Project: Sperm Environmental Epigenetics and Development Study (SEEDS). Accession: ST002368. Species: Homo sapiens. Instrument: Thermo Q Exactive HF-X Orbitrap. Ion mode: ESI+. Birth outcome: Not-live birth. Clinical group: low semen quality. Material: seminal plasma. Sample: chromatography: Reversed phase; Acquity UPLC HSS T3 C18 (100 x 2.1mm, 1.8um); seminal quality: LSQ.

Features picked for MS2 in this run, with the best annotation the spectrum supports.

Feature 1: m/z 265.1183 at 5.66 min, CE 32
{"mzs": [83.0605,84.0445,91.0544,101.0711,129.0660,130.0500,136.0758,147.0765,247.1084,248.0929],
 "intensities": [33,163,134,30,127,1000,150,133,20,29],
 "annotation": ["C4H7N2+","C4H6NO+","C7H7+ benzyl/tropylium","C4H9N2O+","C5H9N2O2+","C5H8NO3+ (*C(CCC(=N)O)C(=O)O)","C8H10NO+ (*N=C(O)Cc1ccccc1)","C5H11N2O3+","C13H15N2O3+ (loss of H2O)","C13H14NO4+ (loss of NH3)"]}
Annotation?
Neutral formula C13H16N2O4 ([M+H]+); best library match Phenylacetylglutamine, SMILES N=C(O)CCC(N=C(O)Cc1ccccc1)C(=O)O. Class: Organic acids and derivatives / Carboxylic acids and derivatives.

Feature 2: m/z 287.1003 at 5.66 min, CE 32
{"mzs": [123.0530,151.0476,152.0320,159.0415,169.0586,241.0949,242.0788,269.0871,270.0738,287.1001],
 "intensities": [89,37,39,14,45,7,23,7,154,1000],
 "annotation": ["C4H8N2NaO+","C5H8N2NaO2+","C5H7NNaO3+","","C5H10N2NaO3+","","","","C13H13NNaO4+ (loss of NH3)","C13H16N2NaO4+ (precursor)"]}
Best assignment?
[M+Na]+ of Phenylacetylglutamine (C13H16N2O4); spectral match. N=C(O)CCC(N=C(O)Cc1ccccc1)C(=O)O. (Organic acids and derivatives > Carboxylic acids and derivatives)

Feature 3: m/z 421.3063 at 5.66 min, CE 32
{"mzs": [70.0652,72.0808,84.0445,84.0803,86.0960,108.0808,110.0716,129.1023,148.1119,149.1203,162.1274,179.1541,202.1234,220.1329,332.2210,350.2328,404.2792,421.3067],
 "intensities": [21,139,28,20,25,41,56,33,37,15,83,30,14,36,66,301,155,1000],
 "annotation": ["C4H8N+","C4H10N+","C4H6NO+","C5H10N+","C5H12N+","C7H10N+","","C6H13N2O+","C10H14N+","","C11H16N+","C11H19N2+","C13H16NO+","C13H18NO2+","","C20H32NO4+ (loss of C4H9N)","C24H38NO4+ (loss of NH3)","C24H41N2O4+ (precursor)"]}
Identity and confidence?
Best ion formula, uncertain: C24H41N2O4+.

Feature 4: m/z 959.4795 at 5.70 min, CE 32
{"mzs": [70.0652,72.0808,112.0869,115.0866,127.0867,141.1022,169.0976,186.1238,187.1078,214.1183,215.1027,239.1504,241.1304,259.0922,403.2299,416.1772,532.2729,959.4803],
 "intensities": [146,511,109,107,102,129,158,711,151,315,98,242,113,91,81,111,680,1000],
 "annotation": ["C4H8N+","C4H10N+","C5H10N3+","C5H11N2O+","C6H11N2O+","C7H13N2O+","C8H13N2O2+","C8H16N3O2+","C8H15N2O3+","C9H16N3O3+","C9H15N2O4+","C11H19N4O2+","C10H17N4O3+","C10H15N2O6+","","","","C39H67N12O16+ (precursor)"]}
What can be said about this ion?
Likely formula C39H66N12O16 ([M+H]+, ion C39H67N12O16+).

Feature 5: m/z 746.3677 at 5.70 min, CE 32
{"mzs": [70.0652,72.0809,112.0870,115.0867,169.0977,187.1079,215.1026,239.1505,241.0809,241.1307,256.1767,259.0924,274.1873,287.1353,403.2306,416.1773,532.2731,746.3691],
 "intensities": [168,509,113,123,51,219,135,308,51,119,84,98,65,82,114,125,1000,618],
 "annotation": ["C4H8N+","C4H10N+","C5H10N3+","C5H11N2O+","C8H13N2O2+","C8H15N2O3+","C9H15N2O4+","C11H19N4O2+","","","C11H22N5O2+","C10H15N2O6+","C11H24N5O3+","C11H19N4O5+","C16H31N6O6+","","","C30H52N9O13+ (precursor)"]}
Best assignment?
Likely formula C30H51N9O13 ([M+H]+, ion C30H52N9O13+). Likely class: Carboxylic acids and derivatives.
Candidates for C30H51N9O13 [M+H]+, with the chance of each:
13% CC(C)C(N)C(=O)NC(CC(=O)O)C(=O)NC(C(=O)NC(CCCNC(=N)N)C(=O)NC(CCC(=O)O)C(=O)NC(CCC(=O)O)C(=O)O)C(C)C (in silico)
87% something else

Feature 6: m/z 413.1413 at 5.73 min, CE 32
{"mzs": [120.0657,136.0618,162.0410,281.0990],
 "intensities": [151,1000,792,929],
 "annotation": ["C4H10NO3+ (*NC(C(=O)O)C(C)O)","C5H6N5+ protonated adenine","C6H4N5O+","C10H13N6O4+ (*n1cnc2c(NC(=O)NC(C(=O)O)C(C)O)ncnc21)"]}
What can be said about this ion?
C15H20N6O8, seen as [M+H]+. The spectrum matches N6-Threonylcarbamoyladenosine, CC(O)C(NC(=O)Nc1ncnc2c1ncn2C1OC(CO)C(O)C1O)C(=O)O (MSI level 2). (Nucleosides, nucleotides, and analogues > Purine nucleosides)

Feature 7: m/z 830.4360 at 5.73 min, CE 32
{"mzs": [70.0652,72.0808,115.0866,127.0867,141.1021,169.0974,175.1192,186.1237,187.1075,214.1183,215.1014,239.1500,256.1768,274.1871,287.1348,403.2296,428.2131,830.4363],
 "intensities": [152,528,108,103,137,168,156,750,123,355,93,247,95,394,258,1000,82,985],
 "annotation": ["C4H8N+","C4H10N+","C5H11N2O+","C6H11N2O+","C7H13N2O+","C8H13N2O2+","C6H15N4O2+","C8H16N3O2+","C8H15N2O3+","C9H16N3O3+","","","C11H22N5O2+","C11H24N5O3+","","","","C34H60N11O13+ (precursor)"]}
Annotation?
Likely formula C34H59N11O13 ([M+H]+, ion C34H60N11O13+).
Candidates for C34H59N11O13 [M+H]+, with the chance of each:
11% CC(C)C(NC(=O)C(N)CC(N)=O)C(=O)NC(C(=O)NC(CC(=O)O)C(=O)NC(C(=O)NC(CCCNC(=N)N)C(=O)NC(CCC(=O)O)C(=O)O)C(C)C)C(C)C (in silico)
89% something else

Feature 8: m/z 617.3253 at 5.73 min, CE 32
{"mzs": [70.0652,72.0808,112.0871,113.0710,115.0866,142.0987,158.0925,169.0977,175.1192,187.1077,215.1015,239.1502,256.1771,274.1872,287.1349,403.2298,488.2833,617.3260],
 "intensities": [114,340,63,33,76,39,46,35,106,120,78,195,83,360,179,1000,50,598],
 "annotation": ["C4H8N+","C4H10N+","C5H10N3+","","C5H11N2O+","","C6H12N3O2+","","C6H15N4O2+","C8H15N2O3+","","C11H19N4O2+","C11H22N5O2+","C11H24N5O3+","","","C20H38N7O7+","C25H45N8O10+ (precursor)"]}
What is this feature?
Likely formula C25H44N8O10 ([M+H]+, ion C25H45N8O10+). Likely class: Carboxylic acids and derivatives.
Candidates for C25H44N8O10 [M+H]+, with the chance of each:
7% CC(C)C(N)C(=O)NC(CC(=O)O)C(=O)NC(C(=O)NC(CCCNC(=N)N)C(=O)NC(CCC(=O)O)C(=O)O)C(C)C (in silico)
5% CC(C)C(NC(=O)C(N)CC(=O)O)C(=O)NC(C(=O)NC(CCCNC(=N)N)C(=O)NC(CCC(=O)O)C(=O)O)C(C)C (in silico)
88% something else

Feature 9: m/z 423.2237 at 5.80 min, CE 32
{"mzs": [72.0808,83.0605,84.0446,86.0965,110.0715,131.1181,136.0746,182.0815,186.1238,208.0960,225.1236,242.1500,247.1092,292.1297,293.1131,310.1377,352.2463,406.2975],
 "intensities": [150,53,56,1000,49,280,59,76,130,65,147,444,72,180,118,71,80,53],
 "annotation": ["C4H10N+","C4H7N2+","C4H6NO+","C5H12N+","C5H8N3+","C6H15N2O+","","C9H12NO3+","C8H16N3O2+","","C11H17N2O3+","C11H20N3O3+","","C14H18N3O4+","C14H17N2O5+","","",""]}
What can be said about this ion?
Likely formula C20H30N4O6 ([M+H]+, ion C20H31N4O6+). Likely class: Polypeptides.
Candidates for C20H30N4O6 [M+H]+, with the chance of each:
44% Ile-Gln-Tyr, CCC(C)C(N)C(=O)NC(CCC(N)=O)C(=O)NC(Cc1ccc(O)cc1)C(=O)O
8% Leu-Gln-Tyr, CC(C)CC(N)C(=O)NC(CCC(N)=O)C(=O)NC(Cc1ccc(O)cc1)C(=O)O
48% something else

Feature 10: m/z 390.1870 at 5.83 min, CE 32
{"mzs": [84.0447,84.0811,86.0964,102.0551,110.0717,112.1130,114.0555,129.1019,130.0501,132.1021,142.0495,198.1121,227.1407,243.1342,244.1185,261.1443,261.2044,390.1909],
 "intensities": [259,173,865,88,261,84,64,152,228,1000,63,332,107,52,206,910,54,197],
 "annotation": ["C4H6NO+","C5H10N+","C5H12N+","C4H8NO2+","C5H8N3+","C7H14N+","C5H8NO2+","C6H13N2O+","C5H8NO3+","C6H14NO2+","C6H8NO3+","C10H16NO3+","","C11H19N2O4+","C11H18NO5+","C11H21N2O5+","","C16H28N3O8+ (precursor)"]}
Identity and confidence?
Likely formula C16H27N3O8 ([M+H]+, ion C16H28N3O8+). Likely class: Carboxylic acids and derivatives.
Candidates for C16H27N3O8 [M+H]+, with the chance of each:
19% CC(C)CC(NC(=O)CCC(NC(=O)CCC(N)C(=O)O)C(=O)O)C(=O)O (in silico)
81% something else

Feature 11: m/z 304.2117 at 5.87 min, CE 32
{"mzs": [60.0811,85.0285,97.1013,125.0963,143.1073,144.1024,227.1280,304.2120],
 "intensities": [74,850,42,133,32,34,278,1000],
 "annotation": ["C3H10N+","C4H5O2+","C7H13+","C8H13O+","","C7H14NO2+","C12H19O4+ (loss of C3H11NO)","C15H30NO5+ (precursor)"]}
Annotation?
Level 3: CAR 8:0;O | C15H29NO5 | [M+H]+.

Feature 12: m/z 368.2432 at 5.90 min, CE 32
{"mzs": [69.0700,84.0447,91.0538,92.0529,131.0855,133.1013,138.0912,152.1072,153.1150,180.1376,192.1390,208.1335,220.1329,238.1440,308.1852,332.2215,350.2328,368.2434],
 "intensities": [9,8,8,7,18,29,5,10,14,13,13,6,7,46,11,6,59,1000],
 "annotation": ["C5H9+","C4H6NO+","C7H7+","","C10H11+","C10H13+","C8H12NO+","C9H14NO+","","C11H18NO+","C12H18NO+","C12H18NO2+","C13H18NO2+","C13H20NO3+","C17H26NO4+ (loss of C3H8O)","C20H30NO3+ (loss of 2 H2O)","C20H32NO4+ (loss of H2O)","C20H34NO5+ (precursor)"]}
What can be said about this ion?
Likely formula C20H33NO5 ([M+H]+, ion C20H34NO5+).

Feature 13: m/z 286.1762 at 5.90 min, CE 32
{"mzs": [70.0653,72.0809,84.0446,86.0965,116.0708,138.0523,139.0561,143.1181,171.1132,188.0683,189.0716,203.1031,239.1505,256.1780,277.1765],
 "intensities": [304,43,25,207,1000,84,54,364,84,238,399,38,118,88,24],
 "annotation": ["C4H8N+","C4H10N+","","C5H12N+","C5H10NO2+","","","C7H15N2O+","C8H15N2O2+","","","","","",""]}
Annotation?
Likely formula C13H23N3O4 ([M+H]+, ion C13H24N3O4+). Likely class: Carboxylic acids and derivatives.
Candidates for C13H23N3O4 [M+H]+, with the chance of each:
7% Gly-Ile-Pro, CCC(C)C(NC(=O)CN)C(=O)N1CCCC1C(=O)O
6% Gly-Leu-Pro, CC(C)CC(NC(=O)CN)C(=O)N1CCCC1C(=O)O
5% CC(C)CC(N)C(=O)NCC(=O)N1CCCC1C(=O)O
82% something else

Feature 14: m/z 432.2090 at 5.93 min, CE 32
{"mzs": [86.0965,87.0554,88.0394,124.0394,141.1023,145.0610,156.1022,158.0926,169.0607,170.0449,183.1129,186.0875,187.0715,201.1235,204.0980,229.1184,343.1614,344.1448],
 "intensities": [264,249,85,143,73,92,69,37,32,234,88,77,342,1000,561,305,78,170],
 "annotation": ["C5H12N+","C3H7N2O+","C3H6NO2+","C6H6NO2+","C7H13N2O+","C5H9N2O3+","C8H14NO2+","","","C7H8NO4+","C9H15N2O2+","C7H12N3O3+","C7H11N2O4+","C9H17N2O3+","C7H14N3O4+","C10H17N2O4+","C14H23N4O6+ (loss of C3H7NO2)","C14H22N3O7+ (loss of C3H8N2O)"]}
Annotation?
Likely formula C17H29N5O8 ([M+H]+, ion C17H30N5O8+). Likely class: Polypeptides.

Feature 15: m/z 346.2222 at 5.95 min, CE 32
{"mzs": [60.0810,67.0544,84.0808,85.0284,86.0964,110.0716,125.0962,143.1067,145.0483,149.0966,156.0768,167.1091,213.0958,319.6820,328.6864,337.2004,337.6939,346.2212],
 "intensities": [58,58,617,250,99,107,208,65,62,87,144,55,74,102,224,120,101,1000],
 "annotation": ["C3H10N+","C5H7+","C5H10N+","C4H5O2+","C5H12N+","","C8H13O+","C8H15O2+","","C10H13O+","","","","","","","","C17H32NO6+ (precursor)"]}
Best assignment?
CAR 10:1;O2, C17H31NO6, [M+H]+; acylcarnitine by its class-specific fragments.

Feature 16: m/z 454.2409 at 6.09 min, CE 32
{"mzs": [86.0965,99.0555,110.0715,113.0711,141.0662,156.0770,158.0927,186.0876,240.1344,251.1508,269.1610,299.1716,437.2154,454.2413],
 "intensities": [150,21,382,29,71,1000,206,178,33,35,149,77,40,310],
 "annotation": ["C5H12N+","","C5H8N3+","","C6H9N2O2+","C6H10N3O2+","C6H12N3O2+","C7H12N3O3+","","","C12H21N4O3+","C13H23N4O4+","","C19H32N7O6+ (precursor)"]}
Which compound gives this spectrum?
Likely formula C19H31N7O6 ([M+H]+, ion C19H32N7O6+). Likely class: Polypeptides.
Candidates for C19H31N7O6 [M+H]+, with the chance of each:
13% CC(C)CC(NC(=O)C(C)NC(=O)C(N)CC(N)=O)C(=O)NC(Cc1cnc[nH]1)C(=O)O (in silico)
87% something else

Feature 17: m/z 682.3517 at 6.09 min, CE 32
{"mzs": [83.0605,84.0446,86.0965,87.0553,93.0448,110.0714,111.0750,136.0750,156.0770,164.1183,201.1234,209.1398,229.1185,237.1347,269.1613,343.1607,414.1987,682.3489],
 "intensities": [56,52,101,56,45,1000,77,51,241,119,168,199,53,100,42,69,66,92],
 "annotation": ["C4H7N2+","C4H6NO+","C5H12N+","C3H7N2O+","C5H5N2+","C5H8N3+","","C8H10NO+","C6H10N3O2+","C9H14N3+","C9H17N2O3+","C10H17N4O+","C10H17N2O4+","C11H17N4O2+","C12H21N4O3+","","","C29H48N9O10+ (precursor)"]}
Which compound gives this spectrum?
Likely formula C29H47N9O10 ([M+H]+, ion C29H48N9O10+).

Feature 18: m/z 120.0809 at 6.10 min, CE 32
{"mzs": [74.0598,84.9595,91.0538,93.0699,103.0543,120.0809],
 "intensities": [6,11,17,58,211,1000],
 "annotation": ["","","C7H7+ (loss of CH3N)","C7H9+ (loss of HCN)","C8H7+ (loss of NH3)","C8H10N+ (precursor)"]}
Best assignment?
Ion formula C8H10N+; adduct and structure open.

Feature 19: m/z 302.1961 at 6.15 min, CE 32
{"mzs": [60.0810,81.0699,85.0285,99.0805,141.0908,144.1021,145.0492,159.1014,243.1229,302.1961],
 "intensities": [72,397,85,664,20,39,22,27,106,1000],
 "annotation": ["C3H10N+","C6H9+","C4H5O2+","C6H11O+","","C7H14NO2+","","C8H15O3+","C12H19O5+ (loss of C3H9N)","C15H28NO5+ (precursor)"]}
Annotation?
Likely formula C15H27NO5 ([M+H]+, ion C15H28NO5+).
Candidates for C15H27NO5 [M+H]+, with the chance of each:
12% CC1CCCC(CC(=O)OC(CC(=O)[O-])C[N+](C)(C)C)O1 (in silico)
3% CCC1CCC(CC(=O)OC(CC(=O)[O-])C[N+](C)(C)C)O1 (in silico)
85% something else

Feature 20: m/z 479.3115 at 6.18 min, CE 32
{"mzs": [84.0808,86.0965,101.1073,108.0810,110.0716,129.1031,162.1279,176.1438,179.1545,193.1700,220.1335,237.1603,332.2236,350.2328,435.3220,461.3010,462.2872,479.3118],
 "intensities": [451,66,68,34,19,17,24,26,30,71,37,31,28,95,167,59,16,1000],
 "annotation": ["C5H10N+","C5H12N+","C5H13N2+","C7H10N+","","","C11H16N+","C12H18N+","C11H19N2+","C12H21N2+","C13H18NO2+","C13H21N2O2+","","C20H32NO4+","C25H43N2O4+ (loss of CO2)","C26H41N2O5+ (loss of H2O)","","C26H43N2O6+ (precursor)"]}
What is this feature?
Ion formula C26H43N2O6+; adduct and structure open.
